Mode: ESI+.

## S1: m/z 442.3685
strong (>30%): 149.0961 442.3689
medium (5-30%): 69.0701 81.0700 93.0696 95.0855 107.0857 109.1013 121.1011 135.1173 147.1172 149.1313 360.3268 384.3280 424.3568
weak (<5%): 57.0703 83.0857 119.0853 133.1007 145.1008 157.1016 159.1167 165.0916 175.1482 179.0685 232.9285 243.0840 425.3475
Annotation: Tentative composition C29H48NO2+. Confidence 0.78. Elutes at 389 s.
Candidates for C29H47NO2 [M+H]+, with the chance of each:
- CC1CCC2(C)CCC3(C)C(=CC(=O)C4C5(C)CCC(O)C(C)(N)C5CCC43C)C2C1C, p=0.12
- none of these, p=0.88
Peaks:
- 442.3689 = C29H48NO2+ precursor
- 424.3568 = C29H46NO+
- 384.3280 = C26H42NO+
- 360.3268 = C24H42NO+
- 175.1482 = C13H19+
- 165.0916 = C10H13O2+
- 159.1167 = C12H15+
- 157.1016 = C12H13+
- 149.0961 = C10H13O+
- 147.1172 = C11H15+
- 145.1008 = C11H13+
- 135.1173 = C10H15+
- 133.1007 = C10H13+
- 121.1011 = C9H13+
- 119.0853 = C9H11+
- 109.1013 = C8H13+
- 107.0857 = C8H11+
- 95.0855 = C7H11+
- 93.0696 = C7H9+
- 83.0857 = C6H11+
- 81.0700 = C6H9+
- 69.0701 = C5H9+
- 57.0703 = C4H9+

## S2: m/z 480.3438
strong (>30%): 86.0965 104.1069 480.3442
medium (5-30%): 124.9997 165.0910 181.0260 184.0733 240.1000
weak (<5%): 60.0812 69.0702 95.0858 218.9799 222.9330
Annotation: Ion formula C24H51NO6P+; adduct and structure open. Likely class: Glycerophospholipids. Confidence 1.00. Elutes at 390 s.
Peaks:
- 480.3442 = C24H51NO6P+ precursor
- 240.1000 = C8H19NO5P+
- 184.0733 = C5H15NO4P+
- 181.0260 = C5H10O5P+
- 165.0910 = C10H13O2+
- 124.9997 = C2H6O4P+
- 104.1069 = C5H14NO+
- 86.0965 = C5H12N+

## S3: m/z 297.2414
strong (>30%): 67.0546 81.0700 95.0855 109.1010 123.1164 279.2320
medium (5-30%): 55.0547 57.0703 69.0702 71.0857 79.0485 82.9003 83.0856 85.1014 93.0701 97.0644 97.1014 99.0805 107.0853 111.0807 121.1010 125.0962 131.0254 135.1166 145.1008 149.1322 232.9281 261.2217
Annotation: Ion formula C18H33O3+; adduct and structure open. Confidence 1.00. Elutes at 400 s.
Peaks:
- 279.2320 = C18H31O2+
- 261.2217 = C18H29O+
- 149.1322 = C11H17+
- 145.1008 = C11H13+
- 135.1166 = C10H15+
- 125.0962 = C8H13O+
- 123.1164 = C9H15+
- 121.1010 = C9H13+
- 111.0807 = C7H11O+
- 109.1010 = C8H13+
- 107.0853 = C8H11+
- 99.0805 = C6H11O+
- 97.1014 = C7H13+
- 97.0644 = C6H9O+
- 95.0855 = C7H11+
- 93.0701 = C7H9+
- 85.1014 = C6H13+
- 83.0856 = C6H11+
- 81.0700 = C6H9+
- 71.0857 = C5H11+
- 69.0702 = C5H9+
- 67.0546 = C5H7+
- 57.0703 = C4H9+
- 55.0547 = C4H7+

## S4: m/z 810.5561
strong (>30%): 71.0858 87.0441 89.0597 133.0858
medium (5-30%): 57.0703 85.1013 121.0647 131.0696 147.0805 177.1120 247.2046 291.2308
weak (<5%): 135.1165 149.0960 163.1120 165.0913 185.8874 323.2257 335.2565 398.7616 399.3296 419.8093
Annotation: Ion C41H80NO14+, likely [M+NH4]+ of C41H76O14; structure open. Likely class: Phenol ethers. Confidence 0.93. Elutes at 400 s.
Candidates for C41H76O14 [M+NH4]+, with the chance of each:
- CCCCCCCCCc1ccc(OCCOCCOCCOCCOCCOCCOCCOCCOCCOCCOCCOCCOCCO)cc1, p=0.46
- CCCCCCC(C)(C)c1ccc(OCCOCCOCCOCCOCCOCCOCCOCCOCCOCCOCCOCCOCCO)cc1, p=0.07
- CCC(C)CCC(CC)c1ccc(OCCOCCOCCOCCOCCOCCOCCOCCOCCOCCOCCOCCOCCO)cc1, p=0.05
- CCCCCC(C)(CC)c1ccc(OCCOCCOCCOCCOCCOCCOCCOCCOCCOCCOCCOCCOCCO)cc1, p=0.04
- none of these, p=0.38
Peaks:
- 335.2565 = C21H35O3+
- 291.2308 = C19H31O2+
- 247.2046 = C17H27O+
- 177.1120 = C8H17O4+
- 147.0805 = C10H11O+
- 133.0858 = C6H13O3+
- 131.0696 = C6H11O3+
- 121.0647 = C8H9O+
- 89.0597 = C4H9O2+
- 87.0441 = C4H7O2+
- 85.1013 = C6H13+
- 71.0858 = C5H11+
- 57.0703 = C4H9+

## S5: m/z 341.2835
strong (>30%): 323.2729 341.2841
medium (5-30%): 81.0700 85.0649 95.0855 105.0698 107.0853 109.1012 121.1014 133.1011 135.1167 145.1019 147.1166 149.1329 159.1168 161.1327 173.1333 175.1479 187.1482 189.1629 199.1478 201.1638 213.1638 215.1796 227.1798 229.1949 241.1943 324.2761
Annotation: Ion formula C24H37O+; adduct and structure open. Confidence 1.00. Elutes at 401 s.
Peaks:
- 341.2841 = C24H37O+ precursor
- 323.2729 = C24H35+
- 241.1943 = C18H25+
- 229.1949 = C17H25+
- 227.1798 = C17H23+
- 215.1796 = C16H23+
- 213.1638 = C16H21+
- 201.1638 = C15H21+
- 199.1478 = C15H19+
- 189.1629 = C14H21+
- 187.1482 = C14H19+
- 175.1479 = C13H19+
- 173.1333 = C13H17+
- 161.1327 = C12H17+
- 159.1168 = C12H15+
- 149.1329 = C11H17+
- 147.1166 = C11H15+
- 145.1019 = C11H13+
- 135.1167 = C10H15+
- 133.1011 = C10H13+
- 121.1014 = C9H13+
- 109.1012 = C8H13+
- 107.0853 = C8H11+
- 105.0698 = C8H9+
- 95.0855 = C7H11+
- 85.0649 = C5H9O+
- 81.0700 = C6H9+

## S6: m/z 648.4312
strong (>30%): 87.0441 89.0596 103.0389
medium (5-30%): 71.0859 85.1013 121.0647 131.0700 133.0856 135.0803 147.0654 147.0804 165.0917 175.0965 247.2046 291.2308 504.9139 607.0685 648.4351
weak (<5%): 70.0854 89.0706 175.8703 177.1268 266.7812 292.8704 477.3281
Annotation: Ion C33H62NO11+, likely [M+NH4]+ of C33H58O11; structure open. Likely class: Phenol ethers. Confidence 0.97. Elutes at 405 s.
Candidates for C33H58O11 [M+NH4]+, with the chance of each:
- CCCCCCCCCc1ccc(OCCOCCOCCOCCOCCOCCOCCOCCOCC(=O)O)cc1 (in silico), p=0.11
- CCC(C)CCC(CC)c1ccc(OCCOCCOCCOCCOCCOCCOCCOCCOCC(=O)O)cc1, p=0.05
- none of these, p=0.84
Peaks:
- 648.4351 = C33H62NO11+ precursor
- 291.2308 = C19H31O2+
- 247.2046 = C17H27O+
- 177.1268 = C12H17O+
- 175.0965 = C8H15O4+
- 165.0917 = C10H13O2+
- 147.0804 = C10H11O+
- 147.0654 = C6H11O4+
- 135.0803 = C9H11O+
- 133.0856 = C6H13O3+
- 131.0700 = C6H11O3+
- 121.0647 = C8H9O+
- 103.0389 = C4H7O3+
- 89.0596 = C4H9O2+
- 87.0441 = C4H7O2+
- 85.1013 = C6H13+
- 71.0859 = C5H11+

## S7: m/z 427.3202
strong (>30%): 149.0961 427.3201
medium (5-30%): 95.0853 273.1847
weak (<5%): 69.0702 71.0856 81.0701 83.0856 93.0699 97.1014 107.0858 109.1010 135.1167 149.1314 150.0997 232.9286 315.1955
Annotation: Ion formula C28H43O3+; adduct and structure open. Confidence 1.00. Elutes at 406 s.
Peaks:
- 427.3201 = C28H43O3+ precursor
- 273.1847 = C18H25O2+
- 149.0961 = C10H13O+
- 95.0853 = C7H11+

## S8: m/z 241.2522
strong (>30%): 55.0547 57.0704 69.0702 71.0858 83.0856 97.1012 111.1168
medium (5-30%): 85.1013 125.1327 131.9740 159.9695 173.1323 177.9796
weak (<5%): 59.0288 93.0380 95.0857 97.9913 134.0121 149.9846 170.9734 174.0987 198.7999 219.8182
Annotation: Ion formula C16H33O+; adduct and structure open. Confidence 1.00. Elutes at 410 s.
Peaks:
- 125.1327 = C9H17+
- 111.1168 = C8H15+
- 97.1012 = C7H13+
- 85.1013 = C6H13+
- 83.0856 = C6H11+
- 71.0858 = C5H11+
- 69.0702 = C5H9+
- 57.0704 = C4H9+
- 55.0547 = C4H7+

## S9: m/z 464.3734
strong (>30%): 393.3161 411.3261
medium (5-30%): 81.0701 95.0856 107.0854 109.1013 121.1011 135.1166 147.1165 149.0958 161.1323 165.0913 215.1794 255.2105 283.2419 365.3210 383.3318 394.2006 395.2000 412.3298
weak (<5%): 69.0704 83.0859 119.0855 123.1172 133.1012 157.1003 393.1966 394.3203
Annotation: Ion C28H50NO4+, likely [M+NH4]+ of C28H46O4; structure open. Confidence 0.96. Elutes at 410 s.
Peaks:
- 411.3261 = C28H43O2+
- 393.3161 = C28H41O+
- 383.3318 = C27H43O+
- 365.3210 = C27H41+
- 255.2105 = C19H27+
- 215.1794 = C16H23+
- 165.0913 = C10H13O2+
- 161.1323 = C12H17+
- 157.1003 = C12H13+
- 149.0958 = C10H13O+
- 147.1165 = C11H15+
- 135.1166 = C10H15+
- 133.1012 = C10H13+
- 123.1172 = C9H15+
- 121.1011 = C9H13+
- 119.0855 = C9H11+
- 109.1013 = C8H13+
- 107.0854 = C8H11+
- 95.0856 = C7H11+
- 83.0859 = C6H11+
- 81.0701 = C6H9+
- 69.0704 = C5H9+

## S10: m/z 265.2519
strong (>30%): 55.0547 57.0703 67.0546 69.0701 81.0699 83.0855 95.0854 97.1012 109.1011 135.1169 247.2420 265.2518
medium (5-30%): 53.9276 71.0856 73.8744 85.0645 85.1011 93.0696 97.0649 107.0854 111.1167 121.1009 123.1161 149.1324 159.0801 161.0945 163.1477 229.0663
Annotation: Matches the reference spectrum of FA 18:1: C18H34O2, ion [M+H-H2O]+. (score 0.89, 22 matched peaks). Elutes at 411 s.
Peaks:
- 265.2518 = C18H33O+ precursor
- 247.2420 = C18H31+
- 163.1477 = C12H19+
- 149.1324 = C11H17+
- 135.1169 = C10H15+
- 123.1161 = C9H15+
- 121.1009 = C9H13+
- 111.1167 = C8H15+
- 109.1011 = C8H13+
- 107.0854 = C8H11+
- 97.1012 = C7H13+
- 97.0649 = C6H9O+
- 95.0854 = C7H11+
- 93.0696 = C7H9+
- 85.1011 = C6H13+
- 85.0645 = C5H9O+
- 83.0855 = C6H11+
- 81.0699 = C6H9+
- 71.0856 = C5H11+
- 69.0701 = C5H9+
- 67.0546 = C5H7+
- 57.0703 = C4H9+
- 55.0547 = C4H7+

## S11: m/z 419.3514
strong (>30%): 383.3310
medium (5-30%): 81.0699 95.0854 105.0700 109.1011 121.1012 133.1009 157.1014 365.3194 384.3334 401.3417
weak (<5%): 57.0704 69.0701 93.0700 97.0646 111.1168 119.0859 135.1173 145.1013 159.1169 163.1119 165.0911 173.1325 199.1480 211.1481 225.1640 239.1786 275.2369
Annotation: Ion C27H47O3+, likely [M+H]+ of C27H46O3; structure open. Likely class: Steroids and steroid derivatives. Confidence 0.98. Elutes at 411 s.
Peaks:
- 401.3417 = C27H45O2+
- 383.3310 = C27H43O+
- 365.3194 = C27H41+
- 157.1014 = C12H13+
- 133.1009 = C10H13+
- 121.1012 = C9H13+
- 109.1011 = C8H13+
- 105.0700 = C8H9+
- 95.0854 = C7H11+
- 81.0699 = C6H9+

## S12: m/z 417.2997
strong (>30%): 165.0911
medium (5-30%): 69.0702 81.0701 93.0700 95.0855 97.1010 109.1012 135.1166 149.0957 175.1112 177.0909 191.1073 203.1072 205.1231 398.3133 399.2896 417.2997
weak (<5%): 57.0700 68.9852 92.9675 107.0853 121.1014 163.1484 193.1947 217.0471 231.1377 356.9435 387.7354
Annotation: Ion formula C26H41O4+; adduct and structure open. Confidence 1.00. Elutes at 414 s.
Peaks:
- 417.2997 = C26H41O4+ precursor
- 399.2896 = C26H39O3+
- 231.1377 = C15H19O2+
- 205.1231 = C13H17O2+
- 203.1072 = C13H15O2+
- 193.1947 = C14H25+
- 191.1073 = C12H15O2+
- 177.0909 = C11H13O2+
- 175.1112 = C12H15O+
- 165.0911 = C10H13O2+
- 163.1484 = C12H19+
- 149.0957 = C10H13O+
- 135.1166 = C10H15+
- 121.1014 = C9H13+
- 109.1012 = C8H13+
- 107.0853 = C8H11+
- 97.1010 = C7H13+
- 95.0855 = C7H11+
- 93.0700 = C7H9+
- 81.0701 = C6H9+
- 69.0702 = C5H9+

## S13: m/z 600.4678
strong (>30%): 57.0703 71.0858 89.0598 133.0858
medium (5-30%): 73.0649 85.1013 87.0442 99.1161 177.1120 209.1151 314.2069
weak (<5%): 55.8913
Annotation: [M+NH4]+ of Polidocanol (C30H62O10); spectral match. CCCCCCCCCCCCOCCOCCOCCOCCOCCOCCOCCOCCOCCO The spectrum does not place double bonds or branches. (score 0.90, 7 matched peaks). Elutes at 415 s.
Peaks:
- 177.1120 = C8H17O4+
- 133.0858 = C6H13O3+
- 89.0598 = C4H9O2+
- 85.1013 = C6H13+
- 73.0649 = C4H9O+
- 71.0858 = C5H11+
- 57.0703 = C4H9+

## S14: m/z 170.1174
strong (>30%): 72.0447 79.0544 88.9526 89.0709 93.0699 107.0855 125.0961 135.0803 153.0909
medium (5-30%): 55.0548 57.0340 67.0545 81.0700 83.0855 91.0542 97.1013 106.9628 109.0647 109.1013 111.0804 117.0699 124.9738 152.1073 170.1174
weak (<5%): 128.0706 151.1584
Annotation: Ion formula C9H16NO2+; adduct and structure open. Confidence 1.00. Elutes at 416 s.
Peaks:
- 170.1174 = C9H16NO2+ precursor
- 153.0909 = C9H13O2+
- 152.1073 = C9H14NO+
- 135.0803 = C9H11O+
- 125.0961 = C8H13O+
- 117.0699 = C9H9+
- 111.0804 = C7H11O+
- 109.1013 = C8H13+
- 109.0647 = C7H9O+
- 107.0855 = C8H11+
- 97.1013 = C7H13+
- 93.0699 = C7H9+
- 91.0542 = C7H7+
- 83.0855 = C6H11+
- 81.0700 = C6H9+
- 79.0544 = C6H7+
- 72.0447 = C3H6NO+
- 67.0545 = C5H7+
- 57.0340 = C3H5O+
- 55.0548 = C4H7+

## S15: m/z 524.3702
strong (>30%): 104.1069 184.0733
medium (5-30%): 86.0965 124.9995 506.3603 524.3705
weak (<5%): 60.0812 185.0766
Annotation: LPC 18:0, C26H54NO7P, [M+H]+; lysophosphatidylcholine by its class-specific fragments. Elutes at 418 s.
Peaks:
- 524.3705 = C26H55NO7P+ precursor
- 506.3603 = C26H53NO6P+
- 184.0733 = C5H15NO4P+
- 124.9995 = C2H6O4P+
- 104.1069 = C5H14NO+
- 86.0965 = C5H12N+
- 60.0812 = C3H10N+

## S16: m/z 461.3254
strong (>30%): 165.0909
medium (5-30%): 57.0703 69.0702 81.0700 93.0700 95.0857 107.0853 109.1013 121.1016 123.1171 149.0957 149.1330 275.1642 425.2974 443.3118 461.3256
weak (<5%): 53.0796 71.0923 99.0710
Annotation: Ion formula C28H45O5+; adduct and structure open. Confidence 0.95. Elutes at 418 s.
Peaks:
- 461.3256 = C28H45O5+ precursor
- 275.1642 = C17H23O3+
- 165.0909 = C10H13O2+
- 149.1330 = C11H17+
- 149.0957 = C10H13O+
- 123.1171 = C9H15+
- 121.1016 = C9H13+
- 109.1013 = C8H13+
- 107.0853 = C8H11+
- 95.0857 = C7H11+
- 93.0700 = C7H9+
- 81.0700 = C6H9+
- 69.0702 = C5H9+
- 57.0703 = C4H9+

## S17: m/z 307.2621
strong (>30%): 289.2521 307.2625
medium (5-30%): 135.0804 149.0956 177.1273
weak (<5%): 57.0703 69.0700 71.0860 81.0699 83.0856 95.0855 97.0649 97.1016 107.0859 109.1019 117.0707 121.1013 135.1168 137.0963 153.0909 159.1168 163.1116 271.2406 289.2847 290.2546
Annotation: Ion C20H35O2+, likely [M+H]+ of C20H34O2; structure open. Confidence 0.85. Elutes at 418 s.
Peaks:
- 307.2625 = C20H35O2+ precursor
- 289.2521 = C20H33O+
- 177.1273 = C12H17O+
- 153.0909 = C9H13O2+
- 149.0956 = C10H13O+
- 135.0804 = C9H11O+
- 121.1013 = C9H13+
- 107.0859 = C8H11+
- 57.0703 = C4H9+

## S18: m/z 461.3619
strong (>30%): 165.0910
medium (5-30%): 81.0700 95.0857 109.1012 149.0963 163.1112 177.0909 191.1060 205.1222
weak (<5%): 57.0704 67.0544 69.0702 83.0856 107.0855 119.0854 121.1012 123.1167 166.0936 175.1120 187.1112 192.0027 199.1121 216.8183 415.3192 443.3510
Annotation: Ion formula C29H49O4+; adduct and structure open. Likely class: Prenol lipids. Confidence 1.00. Elutes at 419 s.
Peaks:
- 443.3510 = C29H47O3+
- 205.1222 = C13H17O2+
- 191.1060 = C12H15O2+
- 177.0909 = C11H13O2+
- 165.0910 = C10H13O2+
- 163.1112 = C11H15O+
- 149.0963 = C10H13O+
- 123.1167 = C9H15+
- 109.1012 = C8H13+
- 95.0857 = C7H11+
- 83.0856 = C6H11+
- 81.0700 = C6H9+
- 69.0702 = C5H9+

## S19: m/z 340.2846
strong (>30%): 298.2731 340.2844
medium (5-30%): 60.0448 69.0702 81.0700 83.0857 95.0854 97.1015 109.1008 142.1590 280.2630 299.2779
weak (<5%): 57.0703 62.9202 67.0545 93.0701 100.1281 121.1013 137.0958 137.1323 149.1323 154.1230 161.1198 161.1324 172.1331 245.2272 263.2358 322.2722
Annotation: Ion C20H38NO3+, likely [M+H]+ of C20H37NO3; structure open. Confidence 0.79. Elutes at 428 s.
Peaks:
- 340.2844 = C20H38NO3+ precursor
- 322.2722 = C20H36NO2+
- 298.2731 = C18H36NO2+
- 280.2630 = C18H34NO+
- 263.2358 = C18H31O+
- 245.2272 = C18H29+
- 172.1331 = C9H18NO2+
- 161.1324 = C12H17+
- 154.1230 = C9H16NO+
- 149.1323 = C11H17+
- 142.1590 = C9H20N+
- 137.0958 = C9H13O+
- 121.1013 = C9H13+
- 109.1008 = C8H13+
- 97.1015 = C7H13+
- 95.0854 = C7H11+
- 83.0857 = C6H11+
- 81.0700 = C6H9+
- 69.0702 = C5H9+
- 67.0545 = C5H7+
- 60.0448 = C2H6NO+
- 57.0703 = C4H9+

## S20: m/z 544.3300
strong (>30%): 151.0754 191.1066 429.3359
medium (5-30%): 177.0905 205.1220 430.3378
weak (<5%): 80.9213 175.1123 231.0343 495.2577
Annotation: Ion C28H50NO7S+, likely [M+NH4]+ of C28H46O7S; structure open. Confidence 0.98. Elutes at 428 s.
Candidates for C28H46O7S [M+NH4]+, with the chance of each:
- Cc1c(OS(=O)(=O)O)cc2c(c1C)OC(C)(CCCC(C)CCCC(C)CCCC(C)C(=O)O)CC2 (in silico), p=0.20
- Cc1c(OS(=O)(=O)O)cc2c(c1C)OC(C)(CCCCC(C)CCC(C)CCCC(C)C(=O)O)CC2, p=0.03
- none of these, p=0.77
Peaks:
- 205.1220 = C13H17O2+
- 191.1066 = C12H15O2+
- 177.0905 = C11H13O2+
- 175.1123 = C12H15O+
- 151.0754 = C9H11O2+

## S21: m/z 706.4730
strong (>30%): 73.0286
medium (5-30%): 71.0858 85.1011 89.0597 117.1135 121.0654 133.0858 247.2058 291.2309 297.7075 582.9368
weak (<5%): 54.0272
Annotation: Ion C36H68NO12+, likely [M+NH4]+ of C36H64O12; structure open. Confidence 0.91. Elutes at 429 s.
Candidates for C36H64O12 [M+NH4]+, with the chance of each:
- CCCCCCCCCc1ccc(OCCOCCOCCOCCOCCOCCOCCOCCOCCOCCOC=O)cc1 (in silico), p=0.15
- CCCCCCCCCc1ccc(OCCOCCOCCOCCOCCOCCOCCOCCOCCOCC(=O)OC)cc1, p=0.08
- CCCCCCCCCc1ccc(OCCOCCOCCOCCOCCOCCOCCOCCOCCOCCC(=O)O)cc1, p=0.07
- none of these, p=0.70
Peaks:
- 291.2309 = C19H31O2+
- 247.2058 = C17H27O+
- 133.0858 = C6H13O3+
- 121.0654 = C8H9O+
- 89.0597 = C4H9O2+
- 85.1011 = C6H13+
- 73.0286 = C3H5O2+
- 71.0858 = C5H11+

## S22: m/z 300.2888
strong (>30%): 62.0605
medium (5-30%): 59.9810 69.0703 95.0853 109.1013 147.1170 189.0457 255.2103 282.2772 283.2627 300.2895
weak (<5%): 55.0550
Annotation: Fragments are those of a N-acylethanolamine. Mass fits NAE 16:0, C18H37NO2, as [M+H]+. The spectrum gives chain length, not branching or attachment site. Elutes at 432 s.
Peaks:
- 300.2895 = C18H38NO2+ precursor
- 283.2627 = C18H35O2+
- 147.1170 = C11H15+
- 109.1013 = C8H13+
- 95.0853 = C7H11+
- 69.0703 = C5H9+
- 62.0605 = C2H8NO+
- 55.0550 = C4H7+

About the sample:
Organism or sample type: Rattus norvegicus
MS platform: maXis
Study design: Fecal metabolomics of male F344 rats fed a control diet or a prebiotic Test diet, sampled at postnatal days 70 and 91. Some rats were exposed to inescapable tail shock stress before the second sampling. The study asks whether diet and stress change the fecal metabolome.
Material: feces
Method: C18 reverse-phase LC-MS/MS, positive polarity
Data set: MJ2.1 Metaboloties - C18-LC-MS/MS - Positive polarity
Keywords: MJ2.1 metabolites
Repository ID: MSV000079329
